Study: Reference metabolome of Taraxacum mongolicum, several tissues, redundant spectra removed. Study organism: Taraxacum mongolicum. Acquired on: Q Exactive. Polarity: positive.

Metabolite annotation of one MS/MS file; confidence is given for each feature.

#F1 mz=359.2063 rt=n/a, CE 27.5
ion 67.055: 61 C5H7+
ion 69.034: 44 C4H5O+
ion 81.034: 47 C5H5O+
ion 81.071: 100 C6H9+
ion 91.055: 48 C7H7+
ion 93.070: 44 C7H9+
ion 95.086: 93 C7H11+
ion 105.070: 45 C8H9+
ion 119.086: 53 C9H11+
ion 161.133: 54 C12H17+
ID: Ion formula C18H31O7+; adduct and structure open. Estimated probability 1.00.

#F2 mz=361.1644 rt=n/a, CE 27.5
ion 91.055: 29 C7H7+
ion 107.050: 48 C7H7O+
ion 129.070: 35 C10H9+
ion 137.060: 27 C8H9O2+
ion 161.060: 55 C10H9O2+
ion 163.075: 43 C10H11O2+
ion 167.071: 64 C9H11O3+
ion 181.086: 100 C10H13O3+
ion 189.091: 94 C12H13O2+
ion 285.112: 36 C17H17O4+ loss of C3H8O2
ID: Ion formula C20H25O6+; adduct and structure open. Estimated probability 1.00.

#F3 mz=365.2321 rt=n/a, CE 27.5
ion 55.055: 34 C4H7+
ion 67.055: 36 C5H7+
ion 69.071: 43 C5H9+
ion 79.055: 30 C6H7+
ion 81.071: 30 C6H9+
ion 93.070: 21 C7H9+
ion 107.086: 21 C8H11+
ion 223.133: 31 C13H19O3+
ion 291.195: 100 C18H27O3+ loss of C3H6O2
ion 365.231: 75 C21H33O5+ (precursor)
ID: Ion formula C21H33O5+; adduct and structure open. Estimated probability 0.99.

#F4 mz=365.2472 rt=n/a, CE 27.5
ion 91.055: 37 C7H7+
ion 93.070: 44 C7H9+
ion 95.050: 40 C6H7O+
ion 105.070: 47 C8H9+
ion 107.086: 31 C8H11+
ion 119.086: 41 C9H11+
ion 145.101: 32 C11H13+
ion 157.101: 30 C12H13+
ion 173.132: 32 C13H17+
ion 365.247: 100 C25H33O2+ (precursor)
ID: Ion formula C25H33O2+; adduct and structure open. Estimated probability 1.00.

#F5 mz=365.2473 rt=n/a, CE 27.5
ion 91.055: 28 C7H7+
ion 93.070: 33 C7H9+
ion 95.050: 35 C6H7O+
ion 105.070: 44 C8H9+
ion 107.086: 30 C8H11+
ion 119.086: 41 C9H11+
ion 121.101: 33 C9H13+
ion 157.101: 35 C12H13+
ion 347.237: 33 C25H31O+ loss of H2O
ion 365.248: 100 C25H33O2+ (precursor)
ID: Ion formula C25H33O2+; adduct and structure open. Estimated probability 1.00.

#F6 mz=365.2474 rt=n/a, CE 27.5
ion 91.055: 31 C7H7+
ion 93.070: 33 C7H9+
ion 105.070: 47 C8H9+
ion 107.086: 28 C8H11+
ion 119.086: 37 C9H11+
ion 143.085: 31 C11H11+
ion 145.101: 30 C11H13+
ion 157.101: 28 C12H13+
ion 173.133: 29 C13H17+
ion 365.247: 100 C25H33O2+ (precursor)
ID: Ion formula C25H33O2+; adduct and structure open. Estimated probability 1.00.

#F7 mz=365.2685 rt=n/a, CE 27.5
ion 67.055: 4 C5H7+
ion 81.071: 5 C6H9+
ion 107.086: 3 C8H11+
ion 123.080: 6 C8H11O+
ion 151.075: 4 C9H11O2+
ion 165.091: 13 C10H13O2+
ion 305.248: 5 C20H33O2+ loss of C2H4O2
ion 319.263: 5 C21H35O2+ loss of CH2O2
ion 347.258: 46 C22H35O3+ loss of H2O
ion 365.269: 100 C22H37O4+ (precursor)
ID: Ion formula C22H37O4+; adduct and structure open. Estimated probability 0.99.

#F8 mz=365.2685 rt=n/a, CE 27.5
ion 123.081: 4 C8H11O+
ion 124.089: 2
ion 151.075: 3 C9H11O2+
ion 152.083: 6 C9H12O2+•
ion 165.091: 10 C10H13O2+
ion 179.107: 3 C11H15O2+
ion 194.130: 4 C12H18O2+•
ion 207.138: 2 C13H19O2+
ion 347.258: 17 C22H35O3+ loss of H2O
ion 365.269: 100 C22H37O4+ (precursor)
ID: Ion formula C22H37O4+; adduct and structure open. Estimated probability 1.00.

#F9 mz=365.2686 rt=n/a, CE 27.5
ion 57.071: 2 C4H9+
ion 119.086: 2 C9H11+
ion 123.081: 4 C8H11O+
ion 151.075: 4 C9H11O2+
ion 152.083: 7 C9H12O2+•
ion 165.091: 9 C10H13O2+
ion 179.107: 2 C11H15O2+
ion 194.130: 4 C12H18O2+•
ion 347.259: 16 C22H35O3+ loss of H2O
ion 365.269: 100 C22H37O4+ (precursor)
ID: Ion formula C22H37O4+; adduct and structure open. Estimated probability 1.00.

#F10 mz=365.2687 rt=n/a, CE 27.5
ion 57.071: 100 C4H9+
ion 69.071: 44 C5H9+
ion 81.071: 22 C6H9+
ion 85.065: 69 C5H9O+
ion 107.086: 22 C8H11+
ion 109.065: 26 C7H9O+
ion 135.081: 32 C9H11O+
ion 135.117: 30 C10H15+
ion 263.201: 60 C17H27O2+
ion 347.258: 88 C22H35O3+ loss of H2O
ID: Ion formula C22H37O4+; adduct and structure open. Estimated probability 0.99.

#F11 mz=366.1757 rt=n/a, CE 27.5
ion 69.034: 38 C4H5O+
ion 81.034: 25 C5H5O+
ion 85.029: 100 C4H5O2+
ion 87.008: 46 C3H3O3+
ion 97.029: 31 C5H5O2+
ion 105.019: 64 C3H5O4+
ion 109.029: 28 C6H5O2+
ion 127.039: 71 C6H7O3+
ion 145.050: 33 C6H9O4+
ion 231.050: 18
ID: C15H28NO9+; most likely C15H24O9 as [M+NH4]+. No structure assigned. Estimated probability 1.00.
Possible structures for C15H24O9 [M+NH4]+ (probability): CCC=CCCOC1OC(COC(=O)CC(=O)O)C(O)C(O)C1O: 0.43; something else: 0.57

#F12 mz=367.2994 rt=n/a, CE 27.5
ion 81.070: 69 C6H9+
ion 93.070: 50 C7H9+
ion 95.086: 66 C7H11+
ion 105.070: 45 C8H9+
ion 107.086: 48 C8H11+
ion 133.101: 45 C10H13+
ion 159.117: 45 C12H15+
ion 161.132: 62 C12H17+
ion 349.289: 73 C26H37+ loss of H2O
ion 367.299: 100 C26H39O+ (precursor)
ID: Ion formula C26H39O+; adduct and structure open. Likely class: Steroids and steroid derivatives. Estimated probability 0.97.

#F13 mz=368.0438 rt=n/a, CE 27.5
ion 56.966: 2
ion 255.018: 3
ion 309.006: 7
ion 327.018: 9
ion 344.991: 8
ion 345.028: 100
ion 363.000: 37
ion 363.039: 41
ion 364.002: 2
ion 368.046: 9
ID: Unassigned.

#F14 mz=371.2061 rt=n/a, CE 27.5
ion 69.071: 23 C5H9+
ion 81.071: 34 C6H9+
ion 85.029: 19 C4H5O2+
ion 93.070: 29 C7H9+
ion 105.070: 19 C8H9+
ion 107.086: 34 C8H11+
ion 147.117: 36 C11H15+
ion 191.001: 26
ion 191.143: 100 C13H19O+
ion 339.123: 91
ID: C19H31O7+; most likely C19H30O7 as [M+H]+. No structure assigned. Estimated probability 0.91.

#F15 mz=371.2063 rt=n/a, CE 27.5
ion 69.071: 30 C5H9+
ion 81.071: 100 C6H9+
ion 83.086: 55 C6H11+
ion 93.070: 29 C7H9+
ion 107.086: 34 C8H11+
ion 109.065: 64 C7H9O+
ion 109.102: 36 C8H13+
ion 121.101: 29 C9H13+
ion 149.133: 54 C11H17+
ion 167.143: 66 C11H19O+
ID: Ion formula C19H31O7+; adduct and structure open. Estimated probability 1.00.

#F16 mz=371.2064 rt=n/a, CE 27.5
ion 69.034: 35 C4H5O+
ion 85.029: 91 C4H5O2+
ion 97.029: 32 C5H5O2+
ion 123.081: 23 C8H11O+
ion 127.039: 28 C6H7O3+
ion 135.080: 36 C9H11O+
ion 145.050: 37 C6H9O4+
ion 165.128: 57 C11H17O+
ion 191.143: 100 C13H19O+
ion 371.207: 45 C19H31O7+ (precursor)
ID: Ion formula C19H31O7+; adduct and structure open. Estimated probability 0.97.

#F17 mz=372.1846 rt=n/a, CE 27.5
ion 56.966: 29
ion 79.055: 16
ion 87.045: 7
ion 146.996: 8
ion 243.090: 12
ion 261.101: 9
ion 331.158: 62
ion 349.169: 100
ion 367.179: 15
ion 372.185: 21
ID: No confident match or formula.

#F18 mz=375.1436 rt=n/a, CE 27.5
ion 73.029: 26 C3H5O2+
ion 86.097: 23
ion 137.060: 100 C8H9O2+
ion 149.060: 23 C9H9O2+
ion 151.039: 22 C8H7O3+
ion 161.060: 25 C10H9O2+
ion 253.086: 17 C16H13O3+
ion 273.112: 21 C16H17O4+
ion 285.112: 18 C17H17O4+ loss of C3H6O3
ion 375.140: 41 C20H23O7+ (precursor)
ID: The ion is best explained as C20H23O7+.

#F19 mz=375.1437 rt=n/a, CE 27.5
ion 91.055: 9 C7H7+
ion 105.070: 12 C8H9+
ion 117.070: 17 C9H9+
ion 129.070: 8 C10H9+
ion 143.086: 22 C11H11+
ion 145.101: 100 C11H13+
ion 157.101: 18 C12H13+
ion 171.117: 17 C13H15+
ion 199.112: 13 C14H15O+
ion 375.144: 29 C20H23O7+ (precursor)
ID: Ion formula C20H23O7+; adduct and structure open. Estimated probability 1.00.

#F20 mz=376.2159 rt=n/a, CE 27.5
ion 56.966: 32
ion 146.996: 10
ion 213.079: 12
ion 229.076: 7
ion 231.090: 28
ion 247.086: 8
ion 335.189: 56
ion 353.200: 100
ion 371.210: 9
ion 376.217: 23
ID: Not annotated.

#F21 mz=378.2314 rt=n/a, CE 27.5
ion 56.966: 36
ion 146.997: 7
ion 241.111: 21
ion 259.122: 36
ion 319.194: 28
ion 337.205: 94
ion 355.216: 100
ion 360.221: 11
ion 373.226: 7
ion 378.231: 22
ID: Unassigned.

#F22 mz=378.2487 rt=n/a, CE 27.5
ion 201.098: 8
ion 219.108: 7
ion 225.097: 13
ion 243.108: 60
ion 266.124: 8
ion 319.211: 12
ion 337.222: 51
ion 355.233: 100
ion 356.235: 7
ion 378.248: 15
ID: Unassigned.

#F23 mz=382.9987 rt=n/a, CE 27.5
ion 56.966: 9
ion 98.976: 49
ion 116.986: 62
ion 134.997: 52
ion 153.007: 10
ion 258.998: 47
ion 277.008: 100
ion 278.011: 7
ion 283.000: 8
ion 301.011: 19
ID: Unknown.

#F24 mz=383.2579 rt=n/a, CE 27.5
ion 91.055: 44 C7H7+
ion 93.070: 100 C7H9+
ion 95.086: 42 C7H11+
ion 105.070: 81 C8H9+
ion 107.086: 43 C8H11+
ion 119.086: 49 C9H11+
ion 121.101: 44 C9H13+
ion 157.101: 50 C12H13+
ion 221.154: 86 C14H21O2+
ion 383.258: 76 C25H35O3+ (precursor)
ID: Ion formula C25H35O3+; adduct and structure open. Likely class: Prenol lipids. Estimated probability 1.00.

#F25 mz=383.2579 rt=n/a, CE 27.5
ion 81.071: 46 C6H9+
ion 91.055: 49 C7H7+
ion 93.070: 100 C7H9+
ion 95.086: 55 C7H11+
ion 105.070: 90 C8H9+
ion 107.086: 49 C8H11+
ion 119.086: 69 C9H11+
ion 121.101: 65 C9H13+
ion 221.154: 78 C14H21O2+
ion 383.257: 69 C25H35O3+ (precursor)
ID: Ion formula C25H35O3+; adduct and structure open. Likely class: Prenol lipids. Estimated probability 1.00.

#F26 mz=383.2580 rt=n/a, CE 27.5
ion 91.055: 52 C7H7+
ion 93.070: 100 C7H9+
ion 105.070: 81 C8H9+
ion 119.086: 58 C9H11+
ion 121.101: 50 C9H13+
ion 145.101: 47 C11H13+
ion 151.075: 47 C9H11O2+
ion 157.101: 50 C12H13+
ion 221.154: 86 C14H21O2+
ion 383.258: 91 C25H35O3+ (precursor)
ID: C25H35O3+; most likely C25H34O3 as [M+H]+. No structure assigned. Likely class: Prenol lipids. Estimated probability 0.74.
Possible structures for C25H34O3 [M+H]+ (probability): 5,6-epoxy-3-hydroxy-5,6-dihydro-12'-apo-beta-caroten-12'-al, CC(C=O)=CC=CC=C(C)C=CC=C(C)C=CC12OC1(C)CC(O)CC2(C)C: 0.25; CC(C=O)=CC=CC=C(C)C=CC=C(C)C=C=C1C(C)(C)CC(O)CC1(C)O: 0.04; CC(C=CC=C(C)C=CC1=C(C)C(=O)C(O)CC1(C)C)=CC=CC=C(C)CO (in silico): 0.03; something else: 0.68

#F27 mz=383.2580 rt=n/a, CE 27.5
ion 91.055: 50 C7H7+
ion 93.070: 100 C7H9+
ion 105.070: 87 C8H9+
ion 107.086: 42 C8H11+
ion 119.086: 57 C9H11+
ion 121.101: 43 C9H13+
ion 151.076: 49 C9H11O2+
ion 157.101: 45 C12H13+
ion 221.153: 72 C14H21O2+
ion 383.258: 86 C25H35O3+ (precursor)
ID: C25H35O3+; most likely C25H34O3 as [M+H]+. No structure assigned. Estimated probability 0.74.
Possible structures for C25H34O3 [M+H]+ (probability): 5,6-epoxy-3-hydroxy-5,6-dihydro-12'-apo-beta-caroten-12'-al, CC(C=O)=CC=CC=C(C)C=CC=C(C)C=CC12OC1(C)CC(O)CC2(C)C: 0.25; CC(C=O)=CC=CC=C(C)C=CC=C(C)C=C=C1C(C)(C)CC(O)CC1(C)O: 0.04; CC(C=CC=C(C)C=CC1=C(C)C(=O)C(O)CC1(C)C)=CC=CC=C(C)CO (in silico): 0.03; something else: 0.68

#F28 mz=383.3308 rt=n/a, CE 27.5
ion 67.055: 46 C5H7+
ion 81.071: 73 C6H9+
ion 93.070: 58 C7H9+
ion 95.086: 100 C7H11+
ion 107.086: 71 C8H11+
ion 109.102: 51 C8H13+
ion 121.101: 53 C9H13+
ion 149.132: 48 C11H17+
ion 163.148: 63 C12H19+
ion 383.331: 93 C27H43O+ (precursor)
ID: Ion formula C27H43O+; adduct and structure open. Estimated probability 0.99.

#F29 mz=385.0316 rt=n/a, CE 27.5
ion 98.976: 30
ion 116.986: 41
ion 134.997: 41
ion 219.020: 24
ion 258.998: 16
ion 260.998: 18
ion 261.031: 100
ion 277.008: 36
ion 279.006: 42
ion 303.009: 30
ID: No confident match or formula.

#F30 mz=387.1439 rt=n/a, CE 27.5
ion 94.042: 3
ion 122.037: 7
ion 137.060: 100 C8H9O2+
ion 143.049: 3
ion 151.039: 8 C8H7O3+
ion 167.070: 10 C9H11O3+
ion 181.050: 16 C9H9O4+
ion 191.070: 8 C11H11O3+
ion 357.133: 12 C20H21O6+ loss of CH2O
ion 387.144: 23 C21H23O7+ (precursor)
ID: Ion formula C21H23O7+; adduct and structure open. Estimated probability 1.00.
